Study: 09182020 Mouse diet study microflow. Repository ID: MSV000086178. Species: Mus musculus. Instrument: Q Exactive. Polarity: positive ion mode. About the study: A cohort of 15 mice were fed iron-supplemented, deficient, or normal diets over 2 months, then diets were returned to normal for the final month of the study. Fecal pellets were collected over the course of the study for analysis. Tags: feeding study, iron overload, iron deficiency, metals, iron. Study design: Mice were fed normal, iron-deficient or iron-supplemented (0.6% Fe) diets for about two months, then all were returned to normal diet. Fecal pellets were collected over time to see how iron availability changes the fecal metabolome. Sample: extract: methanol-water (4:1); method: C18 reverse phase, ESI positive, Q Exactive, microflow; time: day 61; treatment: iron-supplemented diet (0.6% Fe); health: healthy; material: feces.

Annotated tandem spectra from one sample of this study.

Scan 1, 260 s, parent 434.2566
416.2465: 100 C21H38NO5S+ (loss of H2O)
434.2542: 28 C21H40NO6S+ precursor
370.2419: 20 C20H36NO3S+ (loss of CH2O2 + H2O)
398.2349: 17
81.0705: 16 C6H9+
277.2164: 16 C18H29O2+
316.1587: 14 C15H26NO4S+
295.2267: 11 C18H31O3+
93.0705: 11 C7H9+
352.2310: 8 C20H34NO2S+ (loss of CH6O4)
121.1014: 8
95.0862: 7 C7H11+
79.0549: 7 C6H7+
158.0274: 6 C6H8NO2S+
What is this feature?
Ion C21H40NO6S+, likely [M+H]+ of C21H39NO6S; structure open.

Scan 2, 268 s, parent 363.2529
327.2319: 100 C22H31O2+ (loss of 2 H2O)
253.1953: 60
299.2369: 34
159.1170: 32 C12H15+
271.2057: 23
147.1170: 21 C11H15+
281.2260: 21 C21H29+ (loss of CH6O4)
309.2220: 21 C22H29O+ (loss of 3 H2O)
161.1325: 21 C12H17+
345.2441: 21 C22H33O3+ (loss of H2O)
173.1323: 15 C13H17+
145.1012: 15 C11H13+
133.1015: 14
107.0860: 13 C8H11+
Annotation?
Level 3: related to the [M+H-H2O]+ ion of cholic acid, CC(CCC(=O)O)C1CCC2C3C(O)CC4CC(O)CCC4(C)C3CC(O)C12C, with -C2H4 (-28.0313 Da). Ion formula C22H35O4+. Treat the relationship as a lead only.

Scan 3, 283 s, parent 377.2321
359.2220: 100 C22H31O4+ (loss of H2O)
279.1748: 69 C20H23O+ (loss of C2H10O4)
261.1641: 66 C20H21+
323.2006: 65 C22H27O2+ (loss of 3 H2O)
341.2482: 62
277.2179: 61
341.2110: 57 C22H29O3+ (loss of 2 H2O)
95.0861: 42 C7H11+
81.0705: 39 C6H9+
161.1326: 36 C12H17+
299.1999: 36
281.1888: 32
121.1014: 31
159.1168: 29 C12H15+
Identity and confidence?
The ion is C22H33O5+.

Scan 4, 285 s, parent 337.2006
319.1906: 100 C19H27O4+ (loss of H2O)
301.1806: 54 C19H25O3+ (loss of 2 H2O)
291.1954: 53 C18H27O3+ (loss of CH2O2)
273.1852: 41 C18H25O2+ (loss of CH2O2 + H2O)
283.1699: 18 C19H23O2+ (loss of 3 H2O)
153.0913: 16 C9H13O2+
95.0861: 16 C7H11+
93.0705: 15 C7H9+
337.2028: 15 C19H29O5+ precursor
255.1736: 15
203.1071: 13 C13H15O2+
81.0706: 13 C6H9+
107.0860: 12 C8H11+
105.0703: 12 C8H9+
Identity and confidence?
The ion is C19H29O5+.

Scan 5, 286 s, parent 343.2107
289.1800: 100 C18H25O3+ (loss of 3 H2O)
261.1849: 72 C17H25O2+ (loss of CH6O4)
151.0753: 64 C9H11O2+
109.1016: 61 C8H13+
125.0962: 58 C8H13O+
307.1898: 56
133.1014: 53
97.0652: 52 C6H9O+
151.1116: 49 C10H15O+
279.1950: 46 C17H27O3+ (loss of CH2O2 + H2O)
123.0807: 46 C8H11O+
95.0862: 46 C7H11+
137.0963: 40 C9H13O+
107.0858: 40 C8H11+
Annotation?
Ion C18H31O6+, likely [M+H]+ of C18H30O6; structure open.

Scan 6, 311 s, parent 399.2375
363.2165: 100 C21H31O5+ (loss of 2 H2O)
381.2277: 34 C21H33O6+ (loss of H2O)
335.2226: 27 C20H31O4+ (loss of CH2O2 + H2O)
221.1538: 21 C14H21O2+
345.2061: 20 C21H29O4+ (loss of 3 H2O)
317.2120: 13 C20H29O3+ (loss of CH6O4)
143.0702: 10 C7H11O3+
95.0860: 8 C7H11+
137.0962: 8 C9H13O+
239.1645: 8 C14H23O3+
81.0707: 7 C6H9+
121.1014: 6
93.0705: 6 C7H9+
107.0859: 6 C8H11+
Best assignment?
The ion is C21H35O7+.

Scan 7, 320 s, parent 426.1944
200.0741: 100 C9H14NO2S+
254.0846: 50 C12H16NO3S+
208.0791: 30 C11H14NOS+
426.1932: 16 C21H32NO6S+ precursor
226.0894: 15 C11H16NO2S+
236.0744: 14 C12H14NO2S+
408.1825: 9
390.1749: 9 C21H28NO4S+ (loss of 2 H2O)
291.1961: 5 C18H27O3+
310.1117: 5 C15H20NO4S+
272.0951: 5 C12H18NO4S+
292.1012: 5 C15H18NO3S+
238.0896: 4 C12H16NO2S+
125.0964: 4
What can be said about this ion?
Ion formula probably C21H32NO6S+.

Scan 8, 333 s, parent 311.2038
311.2040: 100 C18H31O2S+ precursor
293.1938: 42 C18H29OS+ (loss of H2O)
183.1205: 40 C11H19S+
95.0861: 35 C7H11+
81.0705: 31 C6H9+
93.0704: 29 C7H9+
121.1014: 21
107.0859: 20 C8H11+
87.0269: 18 C4H7S+
99.0268: 17 C5H7S+
277.2164: 17 C18H29O2+ (loss of H2S)
275.2012: 17 C18H27O2+ (loss of H4S)
79.0549: 17 C6H7+
83.0862: 15 C6H11+
Best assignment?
Precursor ion composition C18H31O2S+; no structure assigned.

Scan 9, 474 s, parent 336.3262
319.2995: 100 C22H39O+ (loss of NH3)
95.0861: 58 C7H11+
81.0706: 48 C6H9+
336.3260: 45 C22H42NO+ precursor
109.1015: 38 C8H13+
83.0861: 31 C6H11+
97.1017: 30 C7H13+
301.2892: 27 C22H37+ (loss of H2O + NH3)
121.1014: 21
123.1171: 21 C9H15+
135.1171: 15
149.1328: 13 C11H17+
137.1326: 11 C10H17+
133.1011: 11
What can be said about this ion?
The ion is C22H42NO+.
